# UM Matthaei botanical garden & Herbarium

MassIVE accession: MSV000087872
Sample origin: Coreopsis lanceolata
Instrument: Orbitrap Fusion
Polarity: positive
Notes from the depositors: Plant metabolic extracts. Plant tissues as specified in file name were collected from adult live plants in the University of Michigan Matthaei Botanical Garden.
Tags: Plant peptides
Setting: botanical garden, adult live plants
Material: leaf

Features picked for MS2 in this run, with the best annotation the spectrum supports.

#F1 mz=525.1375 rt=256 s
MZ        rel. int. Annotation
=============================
151.0747  1         C9H11O2+
165.0920  1         C10H13O2+
179.0315  1         C7H8NaO4+
197.0419  5         C7H10NaO5+
215.0528  11        C7H12NaO6+
228.1596  5
289.0534  8         C9H14NaO9+
315.0839  1         C15H16NaO6+
343.0785  5         C16H16NaO7+
351.0848  7         C18H16NaO6+
361.0894  15        C16H18NaO8+
479.1316  16        C24H24NaO9+ (loss of CH2O2)
481.2420  1
507.1267  24        C25H24NaO10+ (loss of H2O)
507.2039  1
525.1378  100       C25H26NaO11+ (precursor)
Call: Ion C25H26NaO11+, likely [M+Na]+ of C25H26O11; structure open. Class: Organooxygen compounds.

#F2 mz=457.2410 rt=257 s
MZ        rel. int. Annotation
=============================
203.0536  3         C6H12NaO6+
209.1150  2         C10H18NaO3+
213.0908  1         C14H13O2+
215.0391  3         C5H11O9+
230.1860  1
277.1773  4         C15H26NaO3+
289.0542  2         C9H14NaO9+
371.1327  1         C15H24NaO9+ (loss of C6H14)
371.1756  3
413.1793  28        C18H30NaO9+ (loss of C3H8)
457.2406  100       C21H38NaO9+ (precursor)
Call: Ion C21H38NaO9+, likely [M+Na]+ of C21H38O9; structure open.

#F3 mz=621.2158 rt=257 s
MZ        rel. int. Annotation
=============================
109.0992  3
115.1475  3         C8H19+
145.0277  3         C9H5O2+
177.0550  22        C10H9O3+
178.0583  4
205.0469  7         C9H10NaO4+
232.0709  10        C11H13NaO4+•
249.0727  5         C11H14NaO5+
381.1163  23        C16H22NaO9+
395.1331  13
411.1300  4         C19H23O10+
436.6891  3
459.1620  23        C22H28NaO9+
621.2159  100       C28H38NaO14+ (precursor)
Call: Ion C28H38NaO14+, likely [M+Na]+ of C28H38O14; structure open. Class: Lignan glycosides.
Structure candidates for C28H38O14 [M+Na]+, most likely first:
COc1cc(C=CCO)cc(OC)c1OC(CO)C(O)c1cc(OC)c(OC2OC(CO)C(O)C(O)C2O)c(OC)c1 (0.44)
COc1cc(C(O)C(COC2OC(CO)C(O)C(O)C2O)Oc2c(OC)cc(CC=CO)cc2OC)cc(OC)c1O (0.04)
COc1cc(OC(CO)C(O)c2cc(OC)c(OC3OC(CO)C(O)C(O)C3O)c(OC)c2)c(OC)cc1C=CCO (0.04)
other (0.48)

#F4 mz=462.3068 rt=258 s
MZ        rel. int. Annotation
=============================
93.0652   5
119.0496  5         C8H7O+
125.8285  5
145.1013  7         C11H13+
159.1167  9         C12H15+
161.1330  35        C12H17+
173.1330  35        C13H17+
179.0705  11        C10H11O3+
201.1638  100       C15H21+
219.1745  27        C15H23O+
291.3271  6
418.2123  7
462.3070  40        C23H44NO8+ (precursor)
Call: Ion C23H44NO8+, likely [M+NH4]+ of C23H40O8; structure open. Class: Prenol lipids.

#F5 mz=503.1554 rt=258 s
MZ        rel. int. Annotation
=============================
69.0342   10        C4H5O+
83.0497   12        C5H7O+
93.0339   5         C6H5O+
95.0497   32        C6H7O+
111.0444  52        C6H7O2+
119.0495  9         C8H7O+
121.0288  8         C7H5O2+
129.0548  100       C6H9O3+
139.0391  66        C7H7O3+
147.0447  29        C9H7O2+
147.0653  83        C6H11O4+
157.0497  98        C7H9O4+
175.0602  23        C7H11O5+
193.0709  76        C7H13O6+
213.0910  35        C14H13O2+
273.0609  7         C11H13O8+
Call: The ion is C25H27O11+.

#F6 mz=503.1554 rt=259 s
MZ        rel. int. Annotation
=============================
69.0344   13        C4H5O+
83.0498   11        C5H7O+
95.0496   31        C6H7O+
111.0444  48        C6H7O2+
119.0496  9         C8H7O+
121.0287  5         C7H5O2+
129.0548  100       C6H9O3+
139.0392  69        C7H7O3+
147.0446  34        C9H7O2+
147.0652  87        C6H11O4+
157.0497  94        C7H9O4+
175.0605  27        C7H11O5+
193.0709  69        C7H13O6+
213.0911  40        C14H13O2+
273.0598  14        C11H13O8+
311.0908  4         C18H15O5+
Call: The ion is C25H27O11+.

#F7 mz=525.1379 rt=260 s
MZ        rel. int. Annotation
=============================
147.0442  63        C9H7O2+
148.0473  13
151.0760  4         C9H11O2+
197.0427  5         C7H10NaO5+
215.0524  14        C7H12NaO6+
228.1598  11
286.1057  4
289.0536  10        C9H14NaO9+
326.2945  4
343.0789  4         C16H16NaO7+
351.0860  7
361.0894  11        C16H18NaO8+
371.1387  5
479.1295  17
481.2407  13
507.1281  21        C25H24NaO10+ (loss of H2O)
507.2220  13
525.1378  100       C25H26NaO11+ (precursor)
Call: Ion C25H26NaO11+, likely [M+Na]+ of C25H26O11; structure open. Class: Organooxygen compounds.

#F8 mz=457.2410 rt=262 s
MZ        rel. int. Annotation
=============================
203.0528  30        C6H12NaO6+
207.1357  2         C11H20NaO2+
277.1777  27        C15H26NaO3+
279.1935  1         C15H28NaO3+
283.0851  2
413.1790  6         C18H30NaO9+ (loss of C3H8)
457.2412  100       C21H38NaO9+ (precursor)
Call: Ion C21H38NaO9+, likely [M+Na]+ of C21H38O9; structure open. Class: Prenol lipids.

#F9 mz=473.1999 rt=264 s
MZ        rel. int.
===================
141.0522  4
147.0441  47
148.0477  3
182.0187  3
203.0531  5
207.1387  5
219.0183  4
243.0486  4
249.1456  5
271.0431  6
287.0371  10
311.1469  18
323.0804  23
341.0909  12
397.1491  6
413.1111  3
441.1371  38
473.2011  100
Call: Unknown.

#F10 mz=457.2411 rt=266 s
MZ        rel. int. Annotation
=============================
203.0531  1         C6H12NaO6+
209.1148  2         C10H18NaO3+
277.1781  3         C15H26NaO3+
289.0519  1
371.1688  2
413.1780  15        C18H30NaO9+ (loss of C3H8)
457.2407  100       C21H38NaO9+ (precursor)
Call: Ion C21H38NaO9+, likely [M+Na]+ of C21H38O9; structure open.

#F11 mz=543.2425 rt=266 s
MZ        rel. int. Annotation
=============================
136.1093  2
137.0600  3         C8H9O2+
138.0633  2
147.0443  3         C9H7O2+
245.0656  2         C10H13O7+
277.1775  7         C15H26NaO3+
287.0337  3
289.0518  9
295.1882  6         C15H28NaO4+
439.2264  3
455.1904  2
457.2401  6         C21H38NaO9+ (loss of C3H2O3)
463.2320  4         C23H36NaO8+ (loss of CH4O4)
481.2427  12        C23H38NaO9+ (loss of CH2O3)
499.2521  31        C23H40NaO10+ (loss of CO2)
507.2201  10
525.2314  21        C24H38NaO11+ (loss of H2O)
543.2411  100       C24H40NaO12+ (precursor)
Call: Ion C24H40NaO12+, likely [M+Na]+ of C24H40O12; structure open.

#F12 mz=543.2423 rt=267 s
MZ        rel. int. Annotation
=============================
88.8628   4
128.9247  3
137.0598  8         C8H9O2+
147.0442  5         C9H7O2+
151.9436  5
277.1770  24        C15H26NaO3+
287.0377  7         C9H12NaO9+
289.0532  31        C9H14NaO9+
295.1886  7         C15H28NaO4+
397.0485  5
450.9580  4
457.2409  8         C21H38NaO9+ (loss of C3H2O3)
481.2376  5
499.2495  26
507.2213  5
525.2296  20        C24H38NaO11+ (loss of H2O)
543.2404  100       C24H40NaO12+ (precursor)
Call: Ion C24H40NaO12+, likely [M+Na]+ of C24H40O12; structure open.

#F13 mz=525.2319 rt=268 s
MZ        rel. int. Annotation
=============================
245.0632  5         C8H14NaO7+
277.1782  3         C15H26NaO3+
289.0532  41        C9H14NaO9+
481.2418  13        C23H38NaO9+ (loss of CO2)
507.2227  2         C24H36NaO10+ (loss of H2O)
525.2317  100       C24H38NaO11+ (precursor)
Call: Ion C24H38NaO11+, likely [M+Na]+ of C24H38O11; structure open.

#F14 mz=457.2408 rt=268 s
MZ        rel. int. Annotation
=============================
109.0652  1         C7H9O+
191.1430  1         C13H19O+
209.1156  1         C10H18NaO3+
277.1775  1         C15H26NaO3+
287.0366  1         C9H12NaO9+
289.0535  1         C9H14NaO9+
335.0595  1
335.0919  1
371.1683  2         C16H28NaO8+ (loss of C5H10O)
413.1785  11        C18H30NaO9+ (loss of C3H8)
439.2306  1         C21H36NaO8+ (loss of H2O)
457.2404  100       C21H38NaO9+ (precursor)
Call: Ion C21H38NaO9+, likely [M+Na]+ of C21H38O9; structure open.

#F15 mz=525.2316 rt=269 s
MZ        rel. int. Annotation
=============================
245.0634  5         C8H14NaO7+
277.1778  3         C15H26NaO3+
289.0531  44        C9H14NaO9+
481.2411  13        C23H38NaO9+ (loss of CO2)
525.2313  100       C24H38NaO11+ (precursor)
Call: Ion C24H38NaO11+, likely [M+Na]+ of C24H38O11; structure open.

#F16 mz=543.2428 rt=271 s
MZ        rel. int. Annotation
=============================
147.0443  5         C9H7O2+
245.0633  6         C8H14NaO7+
277.1777  37        C15H26NaO3+
287.0381  4         C9H12NaO9+
289.0532  100       C9H14NaO9+
499.2517  11        C23H40NaO10+ (loss of CO2)
525.2308  4         C24H38NaO11+ (loss of H2O)
543.2417  65        C24H40NaO12+ (precursor)
Call: Ion C24H40NaO12+, likely [M+Na]+ of C24H40O12; structure open.

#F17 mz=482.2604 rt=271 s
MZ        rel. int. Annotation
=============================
85.0291   4         C4H5O2+
87.0446   6         C4H7O2+
97.0290   9         C5H5O2+
115.0394  26        C5H7O3+
133.0498  24        C5H9O4+
135.1170  9         C10H15+
153.1275  100       C10H17O+
441.1736  8
Call: Ion C21H40NO11+, likely [M+NH4]+ of C21H36O11; structure open.
Structure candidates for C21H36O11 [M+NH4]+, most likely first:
C=CC1(C)CCC(C(C)(C)OC2OC(COC3OCC(O)(CO)C3O)C(O)C(O)C2O)O1 (0.13)
CC1(C)C2CCC(O)(COC3OC(COC4OCC(O)(CO)C4O)C(O)C(O)C3O)C1C2 (0.04)
CC1(C)OC2(C)CCC1CC2OC1OC(COC2OCC(O)(CO)C2O)C(O)C(O)C1O (0.04)
Linalool oxide D 3-[apiosyl-(1->6)-glucoside], C=CC1(C)CCC(OC2OC(COC3OCC(O)(CO)C3O)C(O)C(O)C2O)C(C)(C)O1 (0.04)
other (0.75)

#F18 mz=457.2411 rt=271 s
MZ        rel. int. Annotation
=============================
147.0442  1         C9H7O2+
203.0535  1         C6H12NaO6+
209.1157  1         C10H18NaO3+
277.1779  3         C15H26NaO3+
371.1678  1         C16H28NaO8+ (loss of C5H10O)
389.1487  1
413.1793  11        C18H30NaO9+ (loss of C3H8)
431.1592  1
439.2307  1         C21H36NaO8+ (loss of H2O)
457.2411  100       C21H38NaO9+ (precursor)
Call: Ion C21H38NaO9+, likely [M+Na]+ of C21H38O9; structure open.

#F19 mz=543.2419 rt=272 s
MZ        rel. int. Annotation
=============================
245.0635  6         C8H14NaO7+
277.1777  35        C15H26NaO3+
287.0374  4         C9H12NaO9+
289.0532  100       C9H14NaO9+
499.2516  5         C23H40NaO10+ (loss of CO2)
543.2415  52        C24H40NaO12+ (precursor)
Call: Ion C24H40NaO12+, likely [M+Na]+ of C24H40O12; structure open.

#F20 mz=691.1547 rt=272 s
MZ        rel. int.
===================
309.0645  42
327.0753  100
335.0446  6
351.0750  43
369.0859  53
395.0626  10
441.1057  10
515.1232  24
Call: No annotation.

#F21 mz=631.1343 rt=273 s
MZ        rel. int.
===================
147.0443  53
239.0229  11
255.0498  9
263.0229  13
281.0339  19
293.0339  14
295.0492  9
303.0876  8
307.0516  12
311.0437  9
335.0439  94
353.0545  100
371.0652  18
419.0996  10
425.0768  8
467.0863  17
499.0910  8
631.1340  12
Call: Not annotated.

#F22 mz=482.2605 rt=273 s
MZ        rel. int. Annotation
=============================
87.0447   6         C4H7O2+
97.0289   8         C5H5O2+
115.0393  23        C5H7O3+
133.0497  25        C5H9O4+
135.1170  8         C10H15+
153.1275  100       C10H17O+
Call: Ion C21H40NO11+, likely [M+NH4]+ of C21H36O11; structure open.
Structure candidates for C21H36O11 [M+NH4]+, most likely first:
C=CC1(C)CCC(C(C)(C)OC2OC(COC3OCC(O)(CO)C3O)C(O)C(O)C2O)O1 (0.13)
CC1(C)C2CCC(O)(COC3OC(COC4OCC(O)(CO)C4O)C(O)C(O)C3O)C1C2 (0.04)
CC1(C)OC2(C)CCC1CC2OC1OC(COC2OCC(O)(CO)C2O)C(O)C(O)C1O (0.04)
Linalool oxide D 3-[apiosyl-(1->6)-glucoside], C=CC1(C)CCC(OC2OC(COC3OCC(O)(CO)C3O)C(O)C(O)C2O)C(C)(C)O1 (0.04)
other (0.75)

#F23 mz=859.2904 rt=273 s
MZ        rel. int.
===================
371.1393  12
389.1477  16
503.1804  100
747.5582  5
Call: No annotation.

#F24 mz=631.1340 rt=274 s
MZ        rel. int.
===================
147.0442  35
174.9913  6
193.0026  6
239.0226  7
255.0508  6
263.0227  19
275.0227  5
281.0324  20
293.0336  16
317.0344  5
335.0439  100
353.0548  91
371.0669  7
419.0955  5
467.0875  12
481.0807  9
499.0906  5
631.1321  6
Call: Unknown.

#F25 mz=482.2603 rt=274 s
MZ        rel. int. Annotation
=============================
87.0446   6         C4H7O2+
97.0290   8         C5H5O2+
115.0393  24        C5H7O3+
133.0498  25        C5H9O4+
135.1170  8         C10H15+
153.1275  100       C10H17O+
Call: Ion C21H40NO11+, likely [M+NH4]+ of C21H36O11; structure open.
Structure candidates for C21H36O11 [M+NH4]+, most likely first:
C=CC1(C)CCC(C(C)(C)OC2OC(COC3OCC(O)(CO)C3O)C(O)C(O)C2O)O1 (0.13)
CC1(C)C2CCC(O)(COC3OC(COC4OCC(O)(CO)C4O)C(O)C(O)C3O)C1C2 (0.04)
CC1(C)OC2(C)CCC1CC2OC1OC(COC2OCC(O)(CO)C2O)C(O)C(O)C1O (0.04)
Linalool oxide D 3-[apiosyl-(1->6)-glucoside], C=CC1(C)CCC(OC2OC(COC3OCC(O)(CO)C3O)C(O)C(O)C2O)C(C)(C)O1 (0.04)
other (0.75)

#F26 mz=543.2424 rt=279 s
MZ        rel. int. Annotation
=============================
245.0635  5         C8H14NaO7+
277.1777  36        C15H26NaO3+
287.0366  4         C9H12NaO9+
289.0532  100       C9H14NaO9+
499.2508  12        C23H40NaO10+ (loss of CO2)
543.2415  65        C24H40NaO12+ (precursor)
Call: Ion C24H40NaO12+, likely [M+Na]+ of C24H40O12; structure open.

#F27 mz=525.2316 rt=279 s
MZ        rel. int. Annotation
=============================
245.0635  2         C8H14NaO7+
289.0529  5         C9H14NaO9+
439.2307  13        C21H36NaO8+ (loss of C3H2O3)
463.2291  3         C23H36NaO8+ (loss of CH2O3)
481.2413  52        C23H38NaO9+ (loss of CO2)
507.2204  4         C24H36NaO10+ (loss of H2O)
525.2311  100       C24H38NaO11+ (precursor)
Call: Ion C24H38NaO11+, likely [M+Na]+ of C24H38O11; structure open.

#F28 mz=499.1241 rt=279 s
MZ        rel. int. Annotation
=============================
163.0391  10        C9H7O3+
235.0756  18        C16H11O2+
253.0862  42        C16H13O3+
279.0655  100       C17H11O4+
297.0761  42        C17H13O5+
307.0607  4         C18H11O5+
325.0709  11        C18H13O6+
481.1156  9         C25H21O10+ (loss of H2O)
Call: The ion is C25H23O11+.

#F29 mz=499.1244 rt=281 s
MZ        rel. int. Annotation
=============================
163.0388  13        C9H7O3+
235.0755  17        C16H11O2+
253.0860  34        C16H13O3+
279.0654  100       C17H11O4+
297.0759  40        C17H13O5+
307.0601  5         C18H11O5+
325.0714  7         C18H13O6+
481.1109  5
Call: The ion is C25H23O11+.
